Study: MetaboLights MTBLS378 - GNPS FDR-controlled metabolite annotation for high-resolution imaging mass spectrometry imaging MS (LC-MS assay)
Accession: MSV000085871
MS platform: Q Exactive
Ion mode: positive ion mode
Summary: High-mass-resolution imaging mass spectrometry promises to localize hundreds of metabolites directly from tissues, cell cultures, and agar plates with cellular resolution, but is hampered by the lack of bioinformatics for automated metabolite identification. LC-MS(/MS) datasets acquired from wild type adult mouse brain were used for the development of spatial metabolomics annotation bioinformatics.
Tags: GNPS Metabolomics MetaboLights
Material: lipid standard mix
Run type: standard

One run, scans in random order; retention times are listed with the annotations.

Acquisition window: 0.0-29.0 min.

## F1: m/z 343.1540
105.0339,10%(C7H5O+) 153.0549,13%(C8H9O3+) 163.0754,100%(C10H11O2+) 171.0660,6%(C8H11O4+) 184.0739,2% 240.2321,5%
## F2: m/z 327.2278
98.9849,6% 176.1077,3% 194.1179,100%(C11H16NO2+) 212.1286,39%(C11H18NO3+) 250.1803,20%(C15H24NO2+ (C2H7NO2 lost)) 268.1910,47%(C15H26NO3+ (C2H5NO lost)) 310.2018,7%(C17H28NO4+ (NH3 lost))
## F3: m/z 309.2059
71.0014,59% 95.0863,18%(C7H11+) 101.0238,62%(C4H5O3+) 109.1019,25%(C8H13+) 113.0965,20%(C7H13O+) 119.0859,23%(C9H11+) 121.1017,30%(C9H13+) 151.0756,19%(C9H11O2+) 151.1121,18%(C10H15O+) 153.0912,30%(C9H13O2+) 165.0915,30%(C10H13O2+) 177.0914,22%(C11H13O2+) 179.1071,49%(C11H15O2+) 181.0865,20%(C10H13O3+) 183.1021,22%(C10H15O3+) 191.1798,35%(C14H23+) 197.1182,25%(C11H17O3+) 245.1904,23%(C17H25O+ (CH2O2 + H2O lost)) 263.2003,50%(C17H27O2+ (CH2O2 lost)) 273.1847,75%(C18H25O2+ (2 H2O lost)) 291.1953,100%(C18H27O3+ (H2O lost)) 309.2058,35%(C18H29O4+ (precursor))
## F4: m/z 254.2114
61.9105,3% 81.0709,6%(C6H9+) 95.0863,16%(C7H11+) 109.1021,14%(C8H13+) 201.1645,6%(C15H21+ (2 H2O + NH3 lost)) 208.2062,13%(C14H26N+ (CH2O2 lost)) 226.2166,4%(C14H28NO+ (CO lost)) 236.2004,5% 237.1852,23%(C15H25O2+ (NH3 lost)) 254.2118,100%(C15H28NO2+ (precursor))
## F5: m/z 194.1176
58.0661,4%(C3H8N+) 59.0502,2%(C3H7O+) 135.0444,12%(C8H7O2+ (C3H9N lost)) 194.1179,100%(C11H16NO2+ (precursor))
## F6: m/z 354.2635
57.0707,1% 71.0865,5%(C5H11+) 165.0917,2% 182.1178,26%(C10H16NO2+) 183.1017,8%(C10H15O3+) 184.0739,12% 196.1345,2% 200.1284,36%(C10H18NO3+) 206.1192,2% 224.1284,36%(C12H18NO3+) 224.1490,2% 242.1388,67%(C12H20NO4+) 294.2434,3%(C18H32NO2+ (C2H4O2 lost)) 312.2534,72%(C18H34NO3+ (C2H2O lost)) 336.2563,5% 354.2645,100%(C20H36NO4+ (precursor))
## F7: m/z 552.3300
52.9538,3% 90.1220,3% 95.9983,3% 104.1076,18%(C5H14NO+) 148.1847,3% 184.0737,100% 407.1436,3% 484.8074,3% 518.3267,8%
## F8: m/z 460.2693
119.0859,100%(C9H11+) 135.0806,18%(C9H11O+) 147.0655,3% 184.0734,6% 281.1385,10%(C15H21O5+) 415.2117,20%(C24H31O6+ (C2H7N lost)) 460.2682,2%(C26H38NO6+ (precursor))
## F9: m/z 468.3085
104.1075,70%(C5H14NO+) 184.0736,60% 450.2971,17% 468.3089,100%(C22H47NO7P+ (precursor))
## F10: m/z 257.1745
70.0479,2% 99.0446,10%(C5H7O2+) 102.0629,2% 127.0393,100%(C6H7O3+) 183.1008,17% 235.2181,3%
## F11: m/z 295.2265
93.0707,7%(C7H9+) 99.0810,17%(C6H11O+) 109.1018,6%(C8H13+) 121.1017,4%(C9H13+) 125.0967,4%(C8H13O+) 126.9083,4% 135.1171,8%(C10H15+) 151.1124,8%(C10H15O+) 161.1329,17%(C12H17+) 175.1676,5% 179.1437,7% 189.1125,19% 277.1850,9% 277.2162,100%(C18H29O2+ (H2O lost)) 295.2255,47%(C18H31O3+ (precursor))
## F12: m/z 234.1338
70.0108,4% 97.8648,5% 173.0816,11%(C8H13O4+ (C2H7NO lost)) 194.8971,4% 217.1074,100%(C10H17O5+ (NH3 lost))
## F13: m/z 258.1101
104.1075,100%(C5H14NO+) 184.0732,2% 258.1103,87%(C8H21NO6P+ (precursor))
## F14: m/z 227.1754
53.9396,1% 100.1128,43%(C6H14N+) 191.9603,2% 209.1654,29%(C12H21N2O+ (H2O lost)) 210.1874,2% 227.1758,100%(C12H23N2O2+ (precursor))
## F15: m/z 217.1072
67.0515,6% 89.0605,5%(C4H9O2+) 90.1123,6% 111.0447,26%(C6H7O2+) 155.0708,40%(C8H11O3+ (C2H6O2 lost)) 173.0812,82%(C8H13O4+ (C2H4O lost)) 173.9739,7% 181.1123,6% 217.1073,100%(C10H17O5+ (precursor))

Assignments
F1 (343.1540): Ion formula C20H23O5+; adduct and structure open. Class: Benzene and substituted derivatives. Estimated probability 0.93. Elutes at 8.7 min.
F2 (327.2278): Ion C17H31N2O4+, likely [M+NH4]+ of C17H27NO4; structure open. Elutes at 7.3 min.
F3 (309.2059): Ion formula C18H29O4+; adduct and structure open. Estimated probability 0.97. Elutes at 8.2 min.
F4 (254.2114): Ion formula C15H28NO2+; adduct and structure open. Elutes at 3.3 min.
F5 (194.1176): Ion C11H16NO2+, likely [M+H]+ of C11H15NO2; structure open. Estimated probability 0.93. Elutes at 6.6 min.
Candidates for C11H15NO2 [M+H]+, with the chance of each: 1,3-Benzodioxolylbutanamine, CCC(N)Cc1ccc2c(c1)OCO2 0.12; CNC(C)Cc1cccc(C(=O)O)c1 (in silico) 0.07; 3-[[ethyl(methyl)amino]methyl]benzoic acid, CCN(C)Cc1cccc(C(=O)O)c1 0.05; other 0.76
F6 (354.2635): Ion formula C20H36NO4+; adduct and structure open. Elutes at 9.1 min.
F7 (552.3300): Ion C26H51NO9P+, likely [M+H]+ of C26H50NO9P; structure open. Estimated probability 0.94. Elutes at 4.3 min.
F8 (460.2693): The ion is best explained as C26H38NO6+. Elutes at 4.4 min.
F9 (468.3085): Level 3: LPC 14:0 | C22H46NO7P | [M+H]+. Elutes at 8.8 min.
F10 (257.1745): Ion C14H25O4+, likely [M+H]+ of C14H24O4; structure open. Elutes at 9.5 min.
F11 (295.2265): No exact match. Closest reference: FA 18:3;O2 ([M+H]+ 311.2217), shifted by -15.9949 (-O). That gives C18H30O3 ([M+H]+). The formula is firmer than the structure. Elutes at 8.1 min.
F12 (234.1338): Ion formula C10H20NO5+; adduct and structure open. Elutes at 5.3 min.
Candidates for C10H16O5 [M+NH4]+, with the chance of each: Lactone G (AA-DEG), O=C1CCCCC(=O)OCCOCCO1 0.12; other 0.88
F13 (258.1101): Ion formula C8H21NO6P+; adduct and structure open. Estimated probability 0.92. Elutes at 5.2 min.
F14 (227.1754): Ion C12H23N2O2+, likely [M+H]+ of C12H22N2O2; structure open. Elutes at 7.2 min.
F15 (217.1072): Ion formula C10H17O5+; adduct and structure open. Estimated probability 0.95. Elutes at 6.0 min.
Candidates, with the chance of each: bis(2-hydroxyethyl) hexanedioate, O=C(CCCCC(=O)OCCO)OCCO as [M+H-H2O]+ 0.14; Lactone G (AA-DEG), O=C1CCCCC(=O)OCCOCCO1 as [M+H]+ 0.14; 6-[2-(2-hydroxyethoxy)ethoxy]-6-oxohexanoic acid, O=C(O)CCCCC(=O)OCCOCCO as [M+H-H2O]+ 0.10; other 0.62
